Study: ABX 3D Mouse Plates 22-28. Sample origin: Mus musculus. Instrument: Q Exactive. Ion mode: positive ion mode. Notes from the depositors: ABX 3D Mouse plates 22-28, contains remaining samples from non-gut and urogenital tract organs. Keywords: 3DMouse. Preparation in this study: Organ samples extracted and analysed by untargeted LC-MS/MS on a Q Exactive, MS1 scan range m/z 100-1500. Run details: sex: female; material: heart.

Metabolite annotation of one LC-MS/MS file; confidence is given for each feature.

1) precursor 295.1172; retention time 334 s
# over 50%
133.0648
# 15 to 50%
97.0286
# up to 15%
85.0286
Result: The ion is C15H19O6+.
Peaks: m/z 133.0648 C9H9O+ loss of C6H10O5; m/z 97.0286 C5H5O2+ loss of C10H14O4

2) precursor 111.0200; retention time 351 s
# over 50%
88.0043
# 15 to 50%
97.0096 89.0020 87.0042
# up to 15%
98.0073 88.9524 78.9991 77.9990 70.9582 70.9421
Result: Unassigned.

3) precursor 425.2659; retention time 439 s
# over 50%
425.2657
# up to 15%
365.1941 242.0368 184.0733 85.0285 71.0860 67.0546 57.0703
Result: The ion is C25H38NaO4+. Another ion of the same compound would help confirm this.
Peaks: m/z 425.2657 precursor; m/z 184.0733 C9H12O4+•; m/z 85.0285 C4H5O2+; m/z 71.0860 C5H11+; m/z 67.0546 C5H7+; m/z 57.0703 C4H9+

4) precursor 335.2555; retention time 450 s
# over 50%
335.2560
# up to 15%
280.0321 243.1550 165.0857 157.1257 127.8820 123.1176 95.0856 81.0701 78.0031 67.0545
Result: The ion is C19H36NaO3+. Another ion of the same compound would help confirm this.
Peaks: m/z 335.2560 precursor; m/z 123.1176 C9H15+; m/z 95.0856 C7H11+; m/z 81.0701 C6H9+; m/z 67.0545 C5H7+

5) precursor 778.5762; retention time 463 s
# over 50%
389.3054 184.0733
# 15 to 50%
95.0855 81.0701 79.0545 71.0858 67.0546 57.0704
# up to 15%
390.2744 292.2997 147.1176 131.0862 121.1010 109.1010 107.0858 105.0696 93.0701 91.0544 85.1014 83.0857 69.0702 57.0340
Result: Level 4: C45H81NO7P+.
Peaks: m/z 389.3054 C25H41O3+; m/z 292.2997 C20H38N+; m/z 184.0733 C5H15NO4P+; m/z 147.1176 C11H15+; m/z 131.0862 C10H11+; m/z 121.1010 C9H13+; m/z 109.1010 C8H13+; m/z 107.0858 C8H11+; m/z 105.0696 C8H9+; m/z 95.0855 C7H11+; m/z 93.0701 C7H9+; m/z 91.0544 C7H7+; m/z 85.1014 C6H13+; m/z 83.0857 C6H11+; m/z 81.0701 C6H9+; m/z 79.0545 C6H7+; m/z 71.0858 C5H11+; m/z 69.0702 C5H9+; m/z 67.0546 C5H7+; m/z 57.0704 C4H9+; m/z 57.0340 C3H5O+

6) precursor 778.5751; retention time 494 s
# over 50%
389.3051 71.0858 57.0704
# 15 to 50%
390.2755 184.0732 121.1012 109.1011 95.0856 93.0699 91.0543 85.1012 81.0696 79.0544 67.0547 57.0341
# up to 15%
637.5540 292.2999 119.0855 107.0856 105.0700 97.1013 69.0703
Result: The ion is C45H81NO7P+. Likely class: Glycerophospholipids.
Peaks: m/z 390.2755 C24H38O4+•; m/z 389.3051 C25H41O3+; m/z 292.2999 C20H38N+; m/z 184.0732 C5H15NO4P+; m/z 121.1012 C9H13+; m/z 119.0855 C9H11+; m/z 109.1011 C8H13+; m/z 107.0856 C8H11+; m/z 105.0700 C8H9+; m/z 97.1013 C7H13+; m/z 95.0856 C7H11+; m/z 93.0699 C7H9+; m/z 91.0543 C7H7+; m/z 85.1012 C6H13+; m/z 81.0696 C6H9+; m/z 79.0544 C6H7+; m/z 71.0858 C5H11+; m/z 69.0703 C5H9+; m/z 67.0547 C5H7+; m/z 57.0704 C4H9+; m/z 57.0341 C3H5O+

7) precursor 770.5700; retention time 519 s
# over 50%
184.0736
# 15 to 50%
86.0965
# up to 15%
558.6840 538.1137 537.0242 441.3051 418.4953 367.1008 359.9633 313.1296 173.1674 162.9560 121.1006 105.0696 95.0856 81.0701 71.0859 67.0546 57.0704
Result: Tentative composition C43H81NO8P+.
Peaks: m/z 184.0736 C5H15NO4P+; m/z 121.1006 C9H13+; m/z 105.0696 C8H9+; m/z 95.0856 C7H11+; m/z 86.0965 C5H12N+; m/z 81.0701 C6H9+; m/z 71.0859 C5H11+; m/z 67.0546 C5H7+; m/z 57.0704 C4H9+

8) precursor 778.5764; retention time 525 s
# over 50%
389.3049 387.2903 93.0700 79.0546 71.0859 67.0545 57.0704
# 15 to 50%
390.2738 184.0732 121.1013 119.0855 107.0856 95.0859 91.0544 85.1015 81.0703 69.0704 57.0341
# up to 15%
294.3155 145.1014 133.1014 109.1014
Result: Ion C45H81NO7P+, likely [M+H]+ of C45H80NO7P; structure open. Likely class: Glycerophospholipids.
Peaks: m/z 389.3049 C25H41O3+; m/z 387.2903 C25H39O3+; m/z 294.3155 C20H40N+; m/z 184.0732 C5H15NO4P+; m/z 145.1014 C11H13+; m/z 133.1014 C10H13+; m/z 121.1013 C9H13+; m/z 119.0855 C9H11+; m/z 109.1014 C8H13+; m/z 107.0856 C8H11+; m/z 95.0859 C7H11+; m/z 93.0700 C7H9+; m/z 91.0544 C7H7+; m/z 85.1015 C6H13+; m/z 81.0703 C6H9+; m/z 79.0546 C6H7+; m/z 71.0859 C5H11+; m/z 69.0704 C5H9+; m/z 67.0545 C5H7+; m/z 57.0704 C4H9+; m/z 57.0341 C3H5O+

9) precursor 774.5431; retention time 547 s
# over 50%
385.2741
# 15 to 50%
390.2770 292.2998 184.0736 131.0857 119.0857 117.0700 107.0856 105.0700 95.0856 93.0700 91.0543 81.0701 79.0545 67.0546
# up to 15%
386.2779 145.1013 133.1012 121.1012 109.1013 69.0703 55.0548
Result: [M+H]+ of C45H76NO7P. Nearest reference: PE O-40:8; the fit is partial. Only the total of carbons and double bonds is known. (ether phosphatidylethanolamine).
Peaks: m/z 390.2770 C20H41NO4P+; m/z 385.2741 C25H37O3+; m/z 292.2998 C20H38N+; m/z 184.0736 C5H15NO4P+; m/z 145.1013 C11H13+; m/z 133.1012 C10H13+; m/z 131.0857 C10H11+; m/z 121.1012 C9H13+; m/z 119.0857 C9H11+; m/z 117.0700 C9H9+; m/z 109.1013 C8H13+; m/z 107.0856 C8H11+; m/z 105.0700 C8H9+; m/z 95.0856 C7H11+; m/z 93.0700 C7H9+; m/z 91.0543 C7H7+

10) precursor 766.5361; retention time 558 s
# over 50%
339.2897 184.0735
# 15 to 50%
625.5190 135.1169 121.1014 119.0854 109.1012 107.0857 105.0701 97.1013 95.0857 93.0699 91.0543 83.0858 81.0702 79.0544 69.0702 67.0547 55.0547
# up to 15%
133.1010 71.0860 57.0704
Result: The ion is C43H77NO8P+. Likely class: Glycerophospholipids.
Peaks: m/z 625.5190 C41H69O4+ loss of C2H8NO4P; m/z 339.2897 C21H39O3+; m/z 184.0735 C5H15NO4P+; m/z 135.1169 C10H15+; m/z 133.1010 C10H13+; m/z 121.1014 C9H13+; m/z 119.0854 C9H11+; m/z 109.1012 C8H13+; m/z 107.0857 C8H11+; m/z 105.0701 C8H9+; m/z 97.1013 C7H13+; m/z 95.0857 C7H11+; m/z 93.0699 C7H9+; m/z 91.0543 C7H7+; m/z 83.0858 C6H11+; m/z 81.0702 C6H9+; m/z 79.0544 C6H7+; m/z 71.0860 C5H11+; m/z 69.0702 C5H9+; m/z 67.0547 C5H7+; m/z 57.0704 C4H9+; m/z 55.0547 C4H7+

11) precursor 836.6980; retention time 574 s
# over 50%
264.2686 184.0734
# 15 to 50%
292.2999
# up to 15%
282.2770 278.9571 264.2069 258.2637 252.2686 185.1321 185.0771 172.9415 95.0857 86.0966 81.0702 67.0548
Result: Level 3: HexCer 44:3;O2 | C50H93NO8 | [M+H]+. Sum composition; the individual chains are not resolved.
Peaks: m/z 292.2999 C20H38N+; m/z 264.2686 C18H34N+; m/z 252.2686 C17H34N+

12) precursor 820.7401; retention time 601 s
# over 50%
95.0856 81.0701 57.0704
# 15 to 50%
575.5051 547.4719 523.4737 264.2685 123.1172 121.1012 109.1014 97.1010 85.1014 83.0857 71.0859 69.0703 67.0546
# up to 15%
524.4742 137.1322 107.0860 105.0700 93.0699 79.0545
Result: The ion is C51H98NO6+.
Peaks: m/z 575.5051 C37H67O4+; m/z 547.4719 C35H63O4+; m/z 523.4737 C33H63O4+; m/z 264.2685 C18H34N+; m/z 137.1322 C10H17+; m/z 123.1172 C9H15+; m/z 121.1012 C9H13+; m/z 109.1014 C8H13+; m/z 107.0860 C8H11+; m/z 105.0700 C8H9+; m/z 97.1010 C7H13+; m/z 95.0856 C7H11+; m/z 93.0699 C7H9+; m/z 85.1014 C6H13+; m/z 83.0857 C6H11+; m/z 81.0701 C6H9+; m/z 79.0545 C6H7+; m/z 71.0859 C5H11+; m/z 69.0703 C5H9+; m/z 67.0546 C5H7+; m/z 57.0704 C4H9+
